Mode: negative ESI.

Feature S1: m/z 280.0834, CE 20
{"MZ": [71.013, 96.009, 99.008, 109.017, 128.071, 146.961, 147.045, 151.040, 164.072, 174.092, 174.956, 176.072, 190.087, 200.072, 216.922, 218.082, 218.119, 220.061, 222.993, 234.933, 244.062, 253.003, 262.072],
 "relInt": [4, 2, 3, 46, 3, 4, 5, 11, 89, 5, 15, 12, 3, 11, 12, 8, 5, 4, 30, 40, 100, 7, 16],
 "ion": ["", "", "", "C5H3NO2-•", "", "", "C9H7O2-", "C8H7O3-", "C9H10NO2-", "C11H12NO-", "", "C10H10NO2-", "", "C12H10NO2- loss of CH4O4", "", "C12H12NO3- loss of CH2O3", "", "C11H10NO4- loss of C2H4O2", "", "", "C13H10NO4- loss of 2 H2O", "", "C13H12NO5- loss of H2O"]}
-> C13H14NO6-; most likely C13H15NO6 as [M-H]-. No structure assigned. Likely class: Carboxylic acids and derivatives.
Candidates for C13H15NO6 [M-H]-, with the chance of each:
O=C(O)CC(O)C(=O)NC(Cc1ccccc1)C(=O)O (in silico) 0.12
O=C(CC(O)C(=O)O)NC(Cc1ccccc1)C(=O)O (in silico) 0.07
other 0.81

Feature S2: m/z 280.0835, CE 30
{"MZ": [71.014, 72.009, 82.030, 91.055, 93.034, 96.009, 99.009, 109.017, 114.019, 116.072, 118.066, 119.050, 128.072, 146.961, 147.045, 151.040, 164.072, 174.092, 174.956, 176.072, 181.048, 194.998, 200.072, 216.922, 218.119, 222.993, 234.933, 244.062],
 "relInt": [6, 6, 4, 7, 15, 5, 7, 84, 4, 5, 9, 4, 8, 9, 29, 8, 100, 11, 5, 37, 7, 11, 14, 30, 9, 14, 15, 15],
 "ion": ["C3H3O2-", "C2H2NO2-", "", "C7H7-", "C6H5O-", "C4H2NO2-", "C4H3O3-", "C5H3NO2-•", "", "C5H10NO2-", "C8H8N-", "C8H7O-", "C6H10NO2-", "", "C9H7O2-", "C8H7O3-", "C9H10NO2-", "C11H12NO-", "", "C10H10NO2-", "", "", "C12H10NO2- loss of CH4O4", "", "", "", "", "C13H10NO4- loss of 2 H2O"]}
-> C13H14NO6-; most likely C13H15NO6 as [M-H]-. No structure assigned. Likely class: Carboxylic acids and derivatives.
Candidates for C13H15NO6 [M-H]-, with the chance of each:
O=C(O)CC(O)C(=O)NC(Cc1ccccc1)C(=O)O (in silico) 0.10
other 0.90

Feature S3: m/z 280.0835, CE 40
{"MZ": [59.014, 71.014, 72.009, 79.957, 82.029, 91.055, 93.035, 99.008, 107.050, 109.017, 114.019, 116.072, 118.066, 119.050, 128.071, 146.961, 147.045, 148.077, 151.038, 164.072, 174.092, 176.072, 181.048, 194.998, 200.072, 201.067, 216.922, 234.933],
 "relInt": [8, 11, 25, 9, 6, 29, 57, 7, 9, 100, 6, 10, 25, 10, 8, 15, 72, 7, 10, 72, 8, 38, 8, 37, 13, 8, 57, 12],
 "ion": ["C2H3O2-", "C3H3O2-", "C2H2NO2-", "", "C4H4NO-", "C7H7-", "C6H5O-", "C4H3O3-", "C7H7O-", "C5H3NO2-•", "C4H4NO3-", "C5H10NO2-", "C8H8N-", "C8H7O-", "C6H10NO2-", "", "C9H7O2-", "C9H10NO-", "", "C9H10NO2-", "C11H12NO-", "C10H10NO2-", "", "", "C12H10NO2- loss of CH4O4", "", "", ""]}
-> C13H14NO6-; most likely C13H15NO6 as [M-H]-. No structure assigned. Likely class: Carboxylic acids and derivatives.
Candidates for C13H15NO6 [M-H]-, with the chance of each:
O=C(O)CC(O)C(=O)NC(Cc1ccccc1)C(=O)O (in silico) 0.10
other 0.90

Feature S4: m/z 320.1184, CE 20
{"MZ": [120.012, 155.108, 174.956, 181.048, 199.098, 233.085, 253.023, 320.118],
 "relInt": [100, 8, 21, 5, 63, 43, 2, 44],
 "ion": ["C3H6NO2S-", "C9H15O2-", "", "", "C10H15O4-", "C10H17O4S- loss of C3H5NO2", "", "precursor"]}
-> Ion formula C13H22NO6S-; adduct and structure open. Likely class: Carboxylic acids and derivatives.

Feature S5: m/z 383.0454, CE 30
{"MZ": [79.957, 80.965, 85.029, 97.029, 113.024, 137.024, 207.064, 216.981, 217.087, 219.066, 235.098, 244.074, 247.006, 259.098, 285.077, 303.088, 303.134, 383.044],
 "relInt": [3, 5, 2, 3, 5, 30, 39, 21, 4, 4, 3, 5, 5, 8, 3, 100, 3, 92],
 "ion": ["", "HO3S-", "", "", "C5H5O3-", "C7H5O3-", "", "C7H5O6S-", "C13H13O3-", "", "", "", "C12H7O4S-", "C15H15O4-", "", "C16H15O6- loss of SO3", "", "precursor"]}
-> C16H15O9S-; most likely C16H16O9S as [M-H]-. No structure assigned. Likely class: Flavonoids.

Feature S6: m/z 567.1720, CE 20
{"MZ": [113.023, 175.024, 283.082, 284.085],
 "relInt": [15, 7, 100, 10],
 "ion": ["C5H5O3-", "C6H7O6-", "C13H15O7-", ""]}
-> Ion formula C26H31O14-; adduct and structure open.

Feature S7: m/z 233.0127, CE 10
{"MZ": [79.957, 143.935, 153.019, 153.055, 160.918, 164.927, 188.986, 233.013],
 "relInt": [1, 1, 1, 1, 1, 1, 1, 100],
 "ion": ["", "", "C7H5O4- loss of CH4O2S", "C8H9O3- loss of SO3", "", "", "C6H5O5S- loss of C2H4O", "precursor"]}
-> C8H9O6S-; most likely C8H10O6S as [M-H]-. No structure assigned.

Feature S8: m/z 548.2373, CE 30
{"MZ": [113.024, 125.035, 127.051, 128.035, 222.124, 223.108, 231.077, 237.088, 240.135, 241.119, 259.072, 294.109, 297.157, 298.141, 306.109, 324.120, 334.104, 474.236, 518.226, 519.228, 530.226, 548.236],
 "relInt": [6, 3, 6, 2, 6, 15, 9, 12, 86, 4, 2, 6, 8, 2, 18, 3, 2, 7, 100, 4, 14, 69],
 "ion": ["C5H5O3-", "", "C5H7N2O2-", "", "C11H16N3O2-", "C11H15N2O3-", "C12H11N2O3-", "C11H13N2O4-", "C11H18N3O3-", "C11H17N2O4-", "", "C13H16N3O5-", "", "", "C14H16N3O5-", "", "", "C23H32N5O6- loss of C2H2O3", "C24H32N5O8- loss of CH2O", "", "C25H32N5O8- loss of H2O", "precursor"]}
-> C25H34N5O9-; most likely C25H35N5O9 as [M-H]-. No structure assigned. Likely class: Polypeptides.

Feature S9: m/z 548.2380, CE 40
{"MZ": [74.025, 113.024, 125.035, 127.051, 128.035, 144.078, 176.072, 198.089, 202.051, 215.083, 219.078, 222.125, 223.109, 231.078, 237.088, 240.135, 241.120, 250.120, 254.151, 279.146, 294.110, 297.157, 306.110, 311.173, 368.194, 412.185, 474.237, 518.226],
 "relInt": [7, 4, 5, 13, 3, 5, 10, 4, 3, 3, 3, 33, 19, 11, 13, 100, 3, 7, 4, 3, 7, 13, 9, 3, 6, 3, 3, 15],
 "ion": ["C2H4NO2-", "", "C5H5N2O2-", "C5H7N2O2-", "", "C5H10N3O2-", "C10H10NO2-", "", "", "", "", "C11H16N3O2-", "C11H15N2O3-", "C12H11N2O3-", "C11H13N2O4-", "C11H18N3O3-", "", "C12H16N3O3-", "", "", "C13H16N3O5-", "", "C14H16N3O5-", "", "", "", "", "C24H32N5O8- loss of CH2O"]}
-> C25H34N5O9-; most likely C25H35N5O9 as [M-H]-. No structure assigned.

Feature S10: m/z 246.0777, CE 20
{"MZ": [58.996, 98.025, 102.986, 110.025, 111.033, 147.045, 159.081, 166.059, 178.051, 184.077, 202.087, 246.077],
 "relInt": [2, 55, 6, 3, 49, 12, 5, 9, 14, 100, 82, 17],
 "ion": ["", "C4H4NO2-", "", "", "C5H5NO2-•", "C9H7O2- loss of C4H5NO2", "C11H11O- loss of C2HNO3", "", "C9H8NO3- loss of C4H4O", "C12H10NO- loss of CH2O3", "C12H12NO2- loss of CO2", "precursor"]}
-> C13H12NO4-; most likely C13H13NO4 as [M-H]-. No structure assigned.
Candidates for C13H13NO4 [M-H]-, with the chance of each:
2-(2,5-dihydroxypyrrol-1-yl)-3-phenylpropanoic acid, O=C(O)C(Cc1ccccc1)n1c(O)ccc1O 0.19
C=C1C(=O)NC(Cc2ccccc2)(C(=O)O)C1O 0.03
other 0.78

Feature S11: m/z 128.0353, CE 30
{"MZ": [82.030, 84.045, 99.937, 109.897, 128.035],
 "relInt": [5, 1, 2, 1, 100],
 "ion": ["C4H4NO- loss of CH2O2", "C4H6NO- loss of CO2", "", "", "precursor"]}
-> Ion formula C5H6NO3-; adduct and structure open.

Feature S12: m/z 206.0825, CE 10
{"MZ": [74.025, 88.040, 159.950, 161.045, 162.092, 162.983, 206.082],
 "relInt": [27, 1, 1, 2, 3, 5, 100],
 "ion": ["C2H4NO2-", "", "", "", "C10H12NO- loss of CO2", "", "precursor"]}
-> Ion formula C11H12NO3-; adduct and structure open.

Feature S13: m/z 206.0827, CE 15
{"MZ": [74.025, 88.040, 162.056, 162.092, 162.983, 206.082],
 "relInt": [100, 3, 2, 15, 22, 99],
 "ion": ["C2H4NO2-", "", "", "C10H12NO- loss of CO2", "", "precursor"]}
-> Ion formula C11H12NO3-; adduct and structure open. Likely class: Carboxylic acids and derivatives.

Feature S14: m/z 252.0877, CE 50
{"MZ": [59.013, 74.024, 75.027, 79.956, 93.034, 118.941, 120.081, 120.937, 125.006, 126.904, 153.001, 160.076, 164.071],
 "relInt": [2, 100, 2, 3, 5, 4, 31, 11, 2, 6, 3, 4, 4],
 "ion": ["", "C2H4NO2-", "", "", "C6H5O-", "", "C8H10N-", "", "", "", "", "C10H10NO- loss of C2H4O4", "C9H10NO2- loss of C3H4O3"]}
-> Ion formula probably C12H14NO5-. Likely class: Carboxylic acids and derivatives.

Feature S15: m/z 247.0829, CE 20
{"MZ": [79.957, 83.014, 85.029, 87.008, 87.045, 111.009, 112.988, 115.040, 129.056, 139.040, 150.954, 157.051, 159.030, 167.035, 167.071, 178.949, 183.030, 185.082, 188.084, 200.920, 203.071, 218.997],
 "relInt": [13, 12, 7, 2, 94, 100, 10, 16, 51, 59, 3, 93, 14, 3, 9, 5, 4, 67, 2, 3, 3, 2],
 "ion": ["", "C4H3O2-", "C4H5O2-", "", "C4H7O2-", "C5H3O3-", "C4HO4-", "C5H7O3-", "C6H9O3-", "C7H7O3-", "", "C7H9O4- loss of C3H6O3", "C6H7O5- loss of C4H8O2", "", "C9H11O3- loss of CH4O4", "", "", "C9H13O4- loss of CH2O3", "", "", "", ""]}
-> C10H15O7-; most likely C10H16O7 as [M-H]-. No structure assigned. Likely class: Carboxylic acids and derivatives.
Candidates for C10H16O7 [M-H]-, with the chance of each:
CCOC(=O)CC(O)(CC(=O)OCC)C(=O)O 0.49
5-ethoxy-3-ethoxycarbonyl-3-hydroxy-5-oxopentanoic acid, CCOC(=O)CC(O)(CC(=O)O)C(=O)OCC 0.19
other 0.32

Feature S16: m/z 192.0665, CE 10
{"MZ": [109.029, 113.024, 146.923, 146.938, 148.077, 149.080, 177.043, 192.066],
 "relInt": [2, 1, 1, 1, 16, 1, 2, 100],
 "ion": ["C6H5O2- loss of C4H5NO", "C5H5O3- loss of C5H5N", "", "", "C9H10NO- loss of CO2", "", "", "precursor"]}
-> Ion formula C10H10NO3-; adduct and structure open.

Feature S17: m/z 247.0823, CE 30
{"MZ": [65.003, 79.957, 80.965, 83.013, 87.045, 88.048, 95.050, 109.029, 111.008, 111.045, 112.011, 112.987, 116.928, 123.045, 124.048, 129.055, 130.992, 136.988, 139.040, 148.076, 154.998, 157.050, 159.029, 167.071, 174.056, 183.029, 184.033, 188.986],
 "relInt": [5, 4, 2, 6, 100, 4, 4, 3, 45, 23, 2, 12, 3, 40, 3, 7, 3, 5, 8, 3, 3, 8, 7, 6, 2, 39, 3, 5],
 "ion": ["C4HO-", "", "", "C4H3O2-", "C4H7O2-", "", "", "", "C5H3O3-", "C6H7O2-", "", "C4HO4-", "", "C7H7O2-", "", "C6H9O3-", "", "", "C7H7O3-", "", "", "C7H9O4- loss of C3H6O3", "C6H7O5- loss of C4H8O2", "C9H11O3- loss of CH4O4", "", "C8H7O5- loss of C2H8O2", "", ""]}
-> C10H15O7-; most likely C10H16O7 as [M-H]-. No structure assigned. Likely class: Carboxylic acids and derivatives.
Candidates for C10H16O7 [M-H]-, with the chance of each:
CCOC(=O)CC(O)(CC(=O)OCC)C(=O)O 0.49
5-ethoxy-3-ethoxycarbonyl-3-hydroxy-5-oxopentanoic acid, CCOC(=O)CC(O)(CC(=O)O)C(=O)OCC 0.19
other 0.32

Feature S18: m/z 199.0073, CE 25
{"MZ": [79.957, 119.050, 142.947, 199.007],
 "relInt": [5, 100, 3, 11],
 "ion": ["", "C8H7O- loss of SO3", "", "precursor"]}
-> C8H7O4S-; most likely C8H8O4S as [M-H]-. No structure assigned. Likely class: Organic sulfuric acids and derivatives.
Candidates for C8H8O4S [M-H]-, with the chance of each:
(3-ethenylphenyl)oxidanesulfonic acid, C=Cc1cccc(OS(=O)(=O)O)c1 0.19
4-vinylphenol sulfate, C=Cc1ccc(OS(=O)(=O)O)cc1 0.10
2-phenylethenyl hydrogen sulfate, O=S(=O)(O)OC=Cc1ccccc1 0.04
other 0.67

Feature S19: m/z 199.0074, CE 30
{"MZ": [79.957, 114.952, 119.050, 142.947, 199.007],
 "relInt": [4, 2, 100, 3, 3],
 "ion": ["", "", "C8H7O- loss of SO3", "", "precursor"]}
-> C8H7O4S-; most likely C8H8O4S as [M-H]-. No structure assigned.
Candidates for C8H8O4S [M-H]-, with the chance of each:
(3-ethenylphenyl)oxidanesulfonic acid, C=Cc1cccc(OS(=O)(=O)O)c1 0.19
4-vinylphenol sulfate, C=Cc1ccc(OS(=O)(=O)O)cc1 0.10
2-phenylethenyl hydrogen sulfate, O=S(=O)(O)OC=Cc1ccccc1 0.04
other 0.67

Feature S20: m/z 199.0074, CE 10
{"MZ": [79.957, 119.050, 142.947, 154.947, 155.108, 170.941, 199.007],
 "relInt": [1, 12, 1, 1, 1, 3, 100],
 "ion": ["", "C8H7O- loss of SO3", "", "", "", "", "precursor"]}
-> Ion formula C8H7O4S-; adduct and structure open. Another ion of the same compound would help confirm this.

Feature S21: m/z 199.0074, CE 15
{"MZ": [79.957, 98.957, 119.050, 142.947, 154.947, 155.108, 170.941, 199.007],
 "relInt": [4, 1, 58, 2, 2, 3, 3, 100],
 "ion": ["", "", "C8H7O- loss of SO3", "", "", "", "", "precursor"]}
-> C8H7O4S-; most likely C8H8O4S as [M-H]-. No structure assigned.
Candidates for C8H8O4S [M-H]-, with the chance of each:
(3-ethenylphenyl)oxidanesulfonic acid, C=Cc1cccc(OS(=O)(=O)O)c1 0.19
4-vinylphenol sulfate, C=Cc1ccc(OS(=O)(=O)O)cc1 0.10
2-phenylethenyl hydrogen sulfate, O=S(=O)(O)OC=Cc1ccccc1 0.04
other 0.67

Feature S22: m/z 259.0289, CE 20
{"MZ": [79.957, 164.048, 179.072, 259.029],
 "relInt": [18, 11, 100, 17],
 "ion": ["", "C9H8O3-•", "C10H11O3- loss of SO3", "precursor"]}
-> C10H11O6S-; most likely C10H12O6S as [M-H]-. No structure assigned.
Candidates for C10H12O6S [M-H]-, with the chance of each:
C=CCc1cc(OC)c(O)c(OS(=O)(=O)O)c1 (in silico) 0.06
C=C(C)c1cc(OS(=O)(=O)O)c(OC)cc1O 0.04
other 0.90

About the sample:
Species named by the depositors: Homo sapiens
Project: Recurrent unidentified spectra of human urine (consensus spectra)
